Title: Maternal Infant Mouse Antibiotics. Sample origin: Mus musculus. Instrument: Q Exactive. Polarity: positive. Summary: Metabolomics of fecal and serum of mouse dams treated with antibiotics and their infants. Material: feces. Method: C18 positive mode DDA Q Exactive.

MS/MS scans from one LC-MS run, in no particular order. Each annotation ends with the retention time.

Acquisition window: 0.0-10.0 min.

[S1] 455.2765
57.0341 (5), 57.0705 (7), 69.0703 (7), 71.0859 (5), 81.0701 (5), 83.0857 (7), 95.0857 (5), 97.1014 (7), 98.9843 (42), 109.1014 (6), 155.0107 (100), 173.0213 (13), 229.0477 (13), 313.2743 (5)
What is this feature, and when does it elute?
Ion C21H44O8P+, likely [M+H]+ of C21H43O8P; structure open. Class: Glycerophospholipids. Elutes at 5.12 min.
Peak formulas, by exact mass: 313.2743 C19H37O3+ | 229.0477 C6H14O7P+ | 173.0213 C3H10O6P+ | 155.0107 C3H8O5P+ | 109.1014 C8H13+ | 98.9843 H4O4P+ | 97.1014 C7H13+ | 95.0857 C7H11+ | 83.0857 C6H11+ | 81.0701 C6H9+ | 71.0859 C5H11+ | 69.0703 C5H9+ | 57.0705 C4H9+ | 57.0341 C3H5O+

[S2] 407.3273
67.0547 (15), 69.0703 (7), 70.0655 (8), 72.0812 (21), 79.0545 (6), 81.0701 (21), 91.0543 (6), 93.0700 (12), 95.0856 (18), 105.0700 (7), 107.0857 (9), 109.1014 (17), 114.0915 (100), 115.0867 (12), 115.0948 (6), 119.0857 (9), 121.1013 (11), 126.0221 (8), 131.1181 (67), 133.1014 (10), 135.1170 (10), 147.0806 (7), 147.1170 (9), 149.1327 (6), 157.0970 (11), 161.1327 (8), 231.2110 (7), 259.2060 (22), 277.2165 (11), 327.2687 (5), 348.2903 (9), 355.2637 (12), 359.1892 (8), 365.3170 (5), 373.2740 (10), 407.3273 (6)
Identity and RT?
Ion C24H43N2O3+, likely [M+H]+ of C24H42N2O3; structure open. Elutes at 4.32 min.
Peak formulas, by exact mass: 407.3273 precursor | 365.3170 C22H41N2O2+ | 348.2903 C22H38NO2+ | 327.2687 C23H35O+ | 277.2165 C18H29O2+ | 259.2060 C18H27O+ | 231.2110 C17H27+ | 161.1327 C12H17+ | 157.0970 C7H13N2O2+ | 149.1327 C11H17+ | 147.1170 C11H15+ | 147.0806 C10H11O+ | 131.1181 C6H15N2O+ | 119.0857 C9H11+ | 115.0867 C5H11N2O+ | 114.0915 C6H12NO+ | 109.1014 C8H13+ | 107.0857 C8H11+ | 105.0700 C8H9+ | 95.0856 C7H11+ | 93.0700 C7H9+ | 91.0543 C7H7+ | 81.0701 C6H9+ | 79.0545 C6H7+ | 72.0812 C4H10N+ | 70.0655 C4H8N+ | 69.0703 C5H9+ | 67.0547 C5H7+

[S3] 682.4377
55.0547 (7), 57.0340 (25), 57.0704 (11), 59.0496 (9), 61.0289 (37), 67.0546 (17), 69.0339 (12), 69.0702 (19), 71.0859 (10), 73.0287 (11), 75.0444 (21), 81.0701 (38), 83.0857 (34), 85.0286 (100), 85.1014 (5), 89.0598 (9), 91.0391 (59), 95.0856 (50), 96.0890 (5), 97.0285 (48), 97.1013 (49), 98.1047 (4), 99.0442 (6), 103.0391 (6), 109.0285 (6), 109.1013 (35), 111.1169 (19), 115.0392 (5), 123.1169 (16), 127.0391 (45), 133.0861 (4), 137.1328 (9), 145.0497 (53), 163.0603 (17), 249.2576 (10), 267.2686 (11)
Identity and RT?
Ion C33H64NO13+, likely [M+NH4]+ of C33H60O13; structure open. Elutes at 5.40 min.
Peak formulas, by exact mass: 267.2686 C18H35O+ | 249.2576 C18H33+ | 163.0603 C6H11O5+ | 145.0497 C6H9O4+ | 137.1328 C10H17+ | 127.0391 C6H7O3+ | 123.1169 C9H15+ | 115.0392 C5H7O3+ | 111.1169 C8H15+ | 109.1013 C8H13+ | 109.0285 C6H5O2+ | 103.0391 C4H7O3+ | 99.0442 C5H7O2+ | 97.1013 C7H13+ | 97.0285 C5H5O2+ | 95.0856 C7H11+ | 91.0391 C3H7O3+ | 89.0598 C4H9O2+ | 85.1014 C6H13+ | 85.0286 C4H5O2+ | 83.0857 C6H11+ | 81.0701 C6H9+ | 75.0444 C3H7O2+ | 73.0287 C3H5O2+ | 71.0859 C5H11+ | 69.0702 C5H9+ | 69.0339 C4H5O+ | 67.0546 C5H7+ | 61.0289 C2H5O2+ | 59.0496 C3H7O+ | 57.0704 C4H9+ | 57.0340 C3H5O+ | 55.0547 C4H7+

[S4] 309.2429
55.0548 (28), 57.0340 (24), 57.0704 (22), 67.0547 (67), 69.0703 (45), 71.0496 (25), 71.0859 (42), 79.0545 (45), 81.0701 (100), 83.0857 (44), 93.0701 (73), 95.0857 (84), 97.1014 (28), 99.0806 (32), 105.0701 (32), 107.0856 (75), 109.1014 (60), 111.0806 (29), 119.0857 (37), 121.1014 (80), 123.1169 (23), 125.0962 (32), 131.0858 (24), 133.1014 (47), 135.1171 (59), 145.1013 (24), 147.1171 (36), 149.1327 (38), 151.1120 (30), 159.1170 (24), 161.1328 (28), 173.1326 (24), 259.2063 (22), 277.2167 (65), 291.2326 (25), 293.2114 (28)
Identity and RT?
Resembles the [M+H]+ spectrum of FA 18:2;O (m/z 297.2424); the precursor differs by +C. 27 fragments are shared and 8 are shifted. Formula C19H32O3, [M+H]+. The scaffold is a hypothesis. Elutes at 5.10 min.
Peak formulas, by exact mass: 291.2326 C19H31O2+ | 161.1328 C12H17+ | 159.1170 C12H15+ | 151.1120 C10H15O+ | 149.1327 C11H17+ | 147.1171 C11H15+ | 145.1013 C11H13+ | 131.0858 C10H11+ | 125.0962 C8H13O+ | 123.1169 C9H15+ | 119.0857 C9H11+ | 111.0806 C7H11O+ | 109.1014 C8H13+ | 107.0856 C8H11+ | 105.0701 C8H9+ | 99.0806 C6H11O+ | 97.1014 C7H13+ | 95.0857 C7H11+ | 93.0701 C7H9+ | 83.0857 C6H11+ | 81.0701 C6H9+ | 79.0545 C6H7+ | 71.0859 C5H11+ | 71.0496 C4H7O+ | 69.0703 C5H9+ | 67.0547 C5H7+ | 57.0704 C4H9+ | 55.0548 C4H7+

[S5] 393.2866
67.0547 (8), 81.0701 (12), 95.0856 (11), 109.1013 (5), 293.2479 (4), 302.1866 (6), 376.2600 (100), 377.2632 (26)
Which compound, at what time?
Tentative composition C21H37N4O3+. Elutes at 4.53 min.
Peak formulas, by exact mass: 376.2600 C21H34N3O3+ | 293.2479 C19H33O2+ | 109.1013 C8H13+ | 95.0856 C7H11+ | 81.0701 C6H9+ | 67.0547 C5H7+
Chance of each structure for C21H33N3O3 [M+NH4]+: 0.16 CC(C)(C)C(=O)Nc1cc(NC(=O)C(C)(C)C)cc(NC(=O)C(C)(C)C)c1 | 0.84 something else

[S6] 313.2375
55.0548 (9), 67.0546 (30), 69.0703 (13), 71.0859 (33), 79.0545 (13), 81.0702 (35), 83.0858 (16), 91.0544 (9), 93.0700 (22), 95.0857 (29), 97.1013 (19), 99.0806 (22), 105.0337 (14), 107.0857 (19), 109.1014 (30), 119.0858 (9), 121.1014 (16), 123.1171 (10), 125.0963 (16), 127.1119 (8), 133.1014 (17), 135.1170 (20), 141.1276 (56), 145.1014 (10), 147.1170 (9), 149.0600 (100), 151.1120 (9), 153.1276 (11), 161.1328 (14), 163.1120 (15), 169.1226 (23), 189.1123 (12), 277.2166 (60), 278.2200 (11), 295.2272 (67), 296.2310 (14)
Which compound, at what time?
Level 3: related to FA 18:1;O2, with -H2 (-2.0157 Da). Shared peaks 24, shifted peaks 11. That gives C18H32O4 ([M+H]+). The formula is firmer than the structure. Elutes at 4.03 min.
Peak formulas, by exact mass: 277.2166 C18H29O2+ | 163.1120 C11H15O+ | 161.1328 C12H17+ | 153.1276 C10H17O+ | 151.1120 C10H15O+ | 149.0600 C9H9O2+ | 147.1170 C11H15+ | 145.1014 C11H13+ | 123.1171 C9H15+ | 119.0858 C9H11+ | 109.1014 C8H13+ | 107.0857 C8H11+ | 105.0337 C7H5O+ | 99.0806 C6H11O+ | 97.1013 C7H13+ | 95.0857 C7H11+ | 93.0700 C7H9+ | 91.0544 C7H7+ | 83.0858 C6H11+ | 81.0702 C6H9+ | 79.0545 C6H7+ | 71.0859 C5H11+ | 69.0703 C5H9+ | 67.0546 C5H7+ | 55.0548 C4H7+

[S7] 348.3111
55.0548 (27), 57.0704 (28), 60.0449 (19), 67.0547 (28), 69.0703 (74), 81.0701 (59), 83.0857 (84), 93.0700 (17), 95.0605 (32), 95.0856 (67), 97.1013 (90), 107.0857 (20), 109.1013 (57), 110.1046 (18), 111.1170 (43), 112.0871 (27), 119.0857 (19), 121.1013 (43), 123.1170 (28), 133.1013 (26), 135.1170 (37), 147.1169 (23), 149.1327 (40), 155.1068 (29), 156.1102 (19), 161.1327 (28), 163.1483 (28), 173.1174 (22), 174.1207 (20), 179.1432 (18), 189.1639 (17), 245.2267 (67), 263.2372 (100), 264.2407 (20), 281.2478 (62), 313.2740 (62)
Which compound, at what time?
The ion is C19H42NO4+. Class: Fatty Acyls. Elutes at 4.99 min.
Peak formulas, by exact mass: 313.2740 C19H37O3+ | 281.2478 C18H33O2+ | 263.2372 C18H31O+ | 245.2267 C18H29+ | 189.1639 C14H21+ | 179.1432 C12H19O+ | 173.1174 C9H17O3+ | 163.1483 C12H19+ | 161.1327 C12H17+ | 155.1068 C9H15O2+ | 149.1327 C11H17+ | 147.1169 C11H15+ | 123.1170 C9H15+ | 119.0857 C9H11+ | 111.1170 C8H15+ | 109.1013 C8H13+ | 107.0857 C8H11+ | 97.1013 C7H13+ | 95.0856 C7H11+ | 93.0700 C7H9+ | 83.0857 C6H11+ | 81.0701 C6H9+ | 69.0703 C5H9+ | 67.0547 C5H7+ | 57.0704 C4H9+ | 55.0548 C4H7+

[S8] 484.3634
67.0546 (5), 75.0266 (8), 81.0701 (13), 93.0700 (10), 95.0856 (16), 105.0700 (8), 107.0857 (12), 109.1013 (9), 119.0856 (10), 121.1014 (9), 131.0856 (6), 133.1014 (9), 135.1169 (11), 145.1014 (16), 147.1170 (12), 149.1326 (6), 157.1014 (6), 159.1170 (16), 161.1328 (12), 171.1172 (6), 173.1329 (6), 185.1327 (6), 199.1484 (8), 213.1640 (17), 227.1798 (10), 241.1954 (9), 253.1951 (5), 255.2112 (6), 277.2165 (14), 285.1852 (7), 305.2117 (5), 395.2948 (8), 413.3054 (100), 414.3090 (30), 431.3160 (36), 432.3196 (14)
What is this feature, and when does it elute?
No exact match. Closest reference: trihydroxycholestanoic acid, CC(CCCC(C)C1CCC2C3C(O)CC4CC(O)CCC4(C)C3CC(O)C12C)C(=O)O ([M+NH4]+ 468.3684), shifted by +15.9949 (+O). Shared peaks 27, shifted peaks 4. So [M+NH4]+ of C27H46O6. Suggests an extra oxygen (hydroxylated or oxidized form). Treat the relationship as a lead only. Elutes at 4.14 min.
Peak formulas, by exact mass: 431.3160 C27H43O4+ | 413.3054 C27H41O3+ | 395.2948 C27H39O2+ | 255.2112 C19H27+ | 253.1951 C19H25+ | 241.1954 C18H25+ | 227.1798 C17H23+ | 213.1640 C16H21+ | 199.1484 C15H19+ | 185.1327 C14H17+ | 173.1329 C13H17+ | 171.1172 C13H15+ | 161.1328 C12H17+ | 159.1170 C12H15+ | 157.1014 C12H13+ | 147.1170 C11H15+ | 145.1014 C11H13+ | 131.0856 C10H11+ | 119.0856 C9H11+ | 109.1013 C8H13+ | 107.0857 C8H11+ | 105.0700 C8H9+ | 95.0856 C7H11+ | 93.0700 C7H9+ | 81.0701 C6H9+

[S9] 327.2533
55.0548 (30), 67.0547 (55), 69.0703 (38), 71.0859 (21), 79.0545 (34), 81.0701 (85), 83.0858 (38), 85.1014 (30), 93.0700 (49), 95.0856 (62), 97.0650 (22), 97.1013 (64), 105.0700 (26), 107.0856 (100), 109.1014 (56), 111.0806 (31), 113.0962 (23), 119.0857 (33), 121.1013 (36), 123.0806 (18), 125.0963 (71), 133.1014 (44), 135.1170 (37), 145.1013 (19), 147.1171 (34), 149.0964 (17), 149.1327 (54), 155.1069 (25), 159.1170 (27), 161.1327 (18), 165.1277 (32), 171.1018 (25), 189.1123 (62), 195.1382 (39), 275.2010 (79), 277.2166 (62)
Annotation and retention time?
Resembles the [M+H]+ spectrum of FA 18:2;O (m/z 297.2424); the precursor differs by +CH2O. (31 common, 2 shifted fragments) Ion C19H35O4+, neutral C19H34O4. The link is tentative. Elutes at 4.27 min.
Peak formulas, by exact mass: 189.1123 C9H17O4+ | 165.1277 C11H17O+ | 161.1327 C12H17+ | 159.1170 C12H15+ | 155.1069 C9H15O2+ | 149.1327 C11H17+ | 149.0964 C10H13O+ | 147.1171 C11H15+ | 145.1013 C11H13+ | 125.0963 C8H13O+ | 123.0806 C8H11O+ | 119.0857 C9H11+ | 113.0962 C7H13O+ | 111.0806 C7H11O+ | 109.1014 C8H13+ | 107.0856 C8H11+ | 105.0700 C8H9+ | 97.1013 C7H13+ | 97.0650 C6H9O+ | 95.0856 C7H11+ | 93.0700 C7H9+ | 85.1014 C6H13+ | 83.0858 C6H11+ | 81.0701 C6H9+ | 79.0545 C6H7+ | 71.0859 C5H11+ | 69.0703 C5H9+ | 67.0547 C5H7+ | 55.0548 C4H7+

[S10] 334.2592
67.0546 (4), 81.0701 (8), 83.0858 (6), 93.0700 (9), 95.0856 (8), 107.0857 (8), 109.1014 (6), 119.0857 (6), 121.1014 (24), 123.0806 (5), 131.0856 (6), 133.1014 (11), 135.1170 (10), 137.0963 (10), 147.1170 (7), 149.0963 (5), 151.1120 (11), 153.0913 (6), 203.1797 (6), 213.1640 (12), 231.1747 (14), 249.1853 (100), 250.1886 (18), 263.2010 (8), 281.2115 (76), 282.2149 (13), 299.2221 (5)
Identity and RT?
Ion C17H36NO5+, likely [M+NH4]+ of C17H32O5; structure open. Class: Fatty Acyls. Elutes at 4.36 min.
Peak formulas, by exact mass: 299.2221 C17H31O4+ | 281.2115 C17H29O3+ | 263.2010 C17H27O2+ | 249.1853 C16H25O2+ | 231.1747 C16H23O+ | 203.1797 C15H23+ | 153.0913 C9H13O2+ | 151.1120 C10H15O+ | 149.0963 C10H13O+ | 147.1170 C11H15+ | 137.0963 C9H13O+ | 131.0856 C10H11+ | 123.0806 C8H11O+ | 119.0857 C9H11+ | 109.1014 C8H13+ | 107.0857 C8H11+ | 95.0856 C7H11+ | 93.0700 C7H9+ | 83.0858 C6H11+ | 81.0701 C6H9+ | 67.0546 C5H7+

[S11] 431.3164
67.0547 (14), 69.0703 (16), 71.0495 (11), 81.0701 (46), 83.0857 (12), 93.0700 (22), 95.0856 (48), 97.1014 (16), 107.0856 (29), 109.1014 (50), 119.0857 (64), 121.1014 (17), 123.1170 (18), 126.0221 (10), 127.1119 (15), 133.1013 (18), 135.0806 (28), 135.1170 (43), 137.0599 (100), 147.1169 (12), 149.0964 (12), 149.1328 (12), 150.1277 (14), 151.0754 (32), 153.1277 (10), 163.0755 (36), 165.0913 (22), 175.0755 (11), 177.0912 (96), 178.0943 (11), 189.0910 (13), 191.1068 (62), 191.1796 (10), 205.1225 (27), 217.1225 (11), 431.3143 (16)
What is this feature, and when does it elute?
Ion C27H43O4+, likely [M+H]+ of C27H42O4; structure open. Class: Prenol lipids. Elutes at 5.45 min.
Peak formulas, by exact mass: 431.3143 precursor | 217.1225 C14H17O2+ | 205.1225 C13H17O2+ | 191.1796 C14H23+ | 191.1068 C12H15O2+ | 189.0910 C12H13O2+ | 177.0912 C11H13O2+ | 175.0755 C11H11O2+ | 165.0913 C10H13O2+ | 163.0755 C10H11O2+ | 153.1277 C10H17O+ | 151.0754 C9H11O2+ | 149.1328 C11H17+ | 149.0964 C10H13O+ | 147.1169 C11H15+ | 137.0599 C8H9O2+ | 135.0806 C9H11O+ | 127.1119 C8H15O+ | 123.1170 C9H15+ | 119.0857 C9H11+ | 109.1014 C8H13+ | 107.0856 C8H11+ | 97.1014 C7H13+ | 95.0856 C7H11+ | 93.0700 C7H9+ | 83.0857 C6H11+ | 81.0701 C6H9+ | 71.0495 C4H7O+ | 69.0703 C5H9+ | 67.0547 C5H7+
Chance of each structure for C27H42O4 [M+H]+: 0.13 Plastoquinone 1, CC(=CCCC(C)=CCc1cc(O)cc(C)c1O)CCC=C(C)CCC(O)C(C)(C)O | 0.11 CC(C)=CCCC(C)(O)C(O)CCC(C)=CCCC1(C)CCc2cc(O)cc(C)c2O1 | 0.09 CC(=CCCC1(C)CCc2cc(O)cc(C)c2O1)CCCC(C)C(=O)C(O)CC(C)C | 0.08 CC(=CCCC1(C)CCc2cc(O)cc(C)c2O1)CCC=C(C)CCC(O)C(C)(C)O (in silico) | 0.08 CC(=CCCC1(C)CCc2c(O)cc(C)cc2O1)CCC=C(C)CCC(O)C(C)(C)O | 0.51 something else

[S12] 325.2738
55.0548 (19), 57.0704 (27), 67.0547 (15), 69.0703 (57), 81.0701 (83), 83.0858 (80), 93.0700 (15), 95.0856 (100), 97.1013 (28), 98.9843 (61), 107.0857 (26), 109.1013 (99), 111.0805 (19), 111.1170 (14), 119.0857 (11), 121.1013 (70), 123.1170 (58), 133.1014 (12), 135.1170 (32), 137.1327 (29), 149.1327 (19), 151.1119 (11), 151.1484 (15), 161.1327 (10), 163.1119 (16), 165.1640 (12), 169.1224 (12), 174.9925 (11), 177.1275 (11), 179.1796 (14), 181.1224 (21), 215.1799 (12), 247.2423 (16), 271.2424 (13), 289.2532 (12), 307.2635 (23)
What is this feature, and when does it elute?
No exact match. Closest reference: FA 20:3 ([M+H]+ 307.2632), shifted by +18.0106 (+H2O). (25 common, 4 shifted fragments) Ion formula C20H37O3+. The formula is firmer than the structure. Elutes at 4.43 min.
Peak formulas, by exact mass: 307.2635 C20H35O2+ | 289.2532 C20H33O+ | 169.1224 C10H17O2+ | 165.1640 C12H21+ | 163.1119 C11H15O+ | 151.1484 C11H19+ | 151.1119 C10H15O+ | 149.1327 C11H17+ | 137.1327 C10H17+ | 123.1170 C9H15+ | 119.0857 C9H11+ | 111.1170 C8H15+ | 111.0805 C7H11O+ | 109.1013 C8H13+ | 107.0857 C8H11+ | 97.1013 C7H13+ | 95.0856 C7H11+ | 93.0700 C7H9+ | 83.0858 C6H11+ | 81.0701 C6H9+ | 69.0703 C5H9+ | 67.0547 C5H7+ | 57.0704 C4H9+ | 55.0548 C4H7+

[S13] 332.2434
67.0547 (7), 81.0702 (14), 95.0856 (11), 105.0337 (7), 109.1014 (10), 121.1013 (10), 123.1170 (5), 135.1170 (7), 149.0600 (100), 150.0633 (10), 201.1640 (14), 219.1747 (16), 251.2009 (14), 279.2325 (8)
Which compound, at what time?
Ion C17H34NO5+, likely [M+NH4]+ of C17H30O5; structure open. Elutes at 4.55 min.
Peak formulas, by exact mass: 251.2009 C16H27O2+ | 219.1747 C15H23O+ | 201.1640 C15H21+ | 149.0600 C9H9O2+ | 123.1170 C9H15+ | 109.1014 C8H13+ | 105.0337 C7H5O+ | 95.0856 C7H11+ | 81.0702 C6H9+ | 67.0547 C5H7+

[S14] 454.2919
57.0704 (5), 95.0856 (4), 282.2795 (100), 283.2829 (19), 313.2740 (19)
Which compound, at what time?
Level 3: C21H44NO7P | [M+H]+ | LPE 16:0 or isomer. (lysophosphatidylethanolamine). Elutes at 4.91 min.
Peak formulas, by exact mass: 313.2740 C19H37O3+ | 282.2795 C18H36NO+ | 95.0856 C7H11+

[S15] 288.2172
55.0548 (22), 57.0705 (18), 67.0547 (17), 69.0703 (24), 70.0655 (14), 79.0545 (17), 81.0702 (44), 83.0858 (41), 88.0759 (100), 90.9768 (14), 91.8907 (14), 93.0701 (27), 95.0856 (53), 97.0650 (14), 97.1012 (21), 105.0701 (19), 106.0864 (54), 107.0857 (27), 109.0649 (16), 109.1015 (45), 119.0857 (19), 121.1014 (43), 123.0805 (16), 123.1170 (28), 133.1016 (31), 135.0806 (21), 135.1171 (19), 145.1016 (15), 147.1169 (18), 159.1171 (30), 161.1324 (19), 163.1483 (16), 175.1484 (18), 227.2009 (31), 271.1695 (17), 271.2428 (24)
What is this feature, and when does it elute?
The ion is C15H30NO4+. Elutes at 4.28 min.
Peak formulas, by exact mass: 227.2009 C14H27O2+ | 175.1484 C13H19+ | 163.1483 C12H19+ | 161.1324 C12H17+ | 159.1171 C12H15+ | 147.1169 C11H15+ | 145.1016 C11H13+ | 135.0806 C9H11O+ | 123.1170 C9H15+ | 123.0805 C8H11O+ | 119.0857 C9H11+ | 109.1015 C8H13+ | 109.0649 C7H9O+ | 107.0857 C8H11+ | 105.0701 C8H9+ | 97.1012 C7H13+ | 97.0650 C6H9O+ | 95.0856 C7H11+ | 93.0701 C7H9+ | 83.0858 C6H11+ | 81.0702 C6H9+ | 79.0545 C6H7+ | 69.0703 C5H9+ | 67.0547 C5H7+ | 57.0705 C4H9+ | 55.0548 C4H7+

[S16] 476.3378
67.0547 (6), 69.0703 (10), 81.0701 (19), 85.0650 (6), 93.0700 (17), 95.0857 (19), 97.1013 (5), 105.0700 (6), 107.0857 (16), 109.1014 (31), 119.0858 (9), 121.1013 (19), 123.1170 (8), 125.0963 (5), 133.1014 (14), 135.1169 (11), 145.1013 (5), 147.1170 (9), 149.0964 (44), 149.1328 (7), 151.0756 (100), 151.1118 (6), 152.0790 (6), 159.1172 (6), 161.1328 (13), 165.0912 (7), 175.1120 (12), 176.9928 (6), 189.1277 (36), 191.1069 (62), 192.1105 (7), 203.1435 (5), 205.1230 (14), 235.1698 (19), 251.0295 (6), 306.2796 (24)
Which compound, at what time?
The ion is C28H46NO5+. Elutes at 5.11 min.
Peak formulas, by exact mass: 306.2796 C20H36NO+ | 235.1698 C15H23O2+ | 205.1230 C13H17O2+ | 203.1435 C14H19O+ | 191.1069 C12H15O2+ | 189.1277 C13H17O+ | 175.1120 C12H15O+ | 165.0912 C10H13O2+ | 161.1328 C12H17+ | 159.1172 C12H15+ | 151.1118 C10H15O+ | 151.0756 C9H11O2+ | 149.1328 C11H17+ | 149.0964 C10H13O+ | 147.1170 C11H15+ | 145.1013 C11H13+ | 125.0963 C8H13O+ | 123.1170 C9H15+ | 119.0858 C9H11+ | 109.1014 C8H13+ | 107.0857 C8H11+ | 105.0700 C8H9+ | 97.1013 C7H13+ | 95.0857 C7H11+ | 93.0700 C7H9+ | 85.0650 C5H9O+ | 81.0701 C6H9+ | 69.0703 C5H9+ | 67.0547 C5H7+
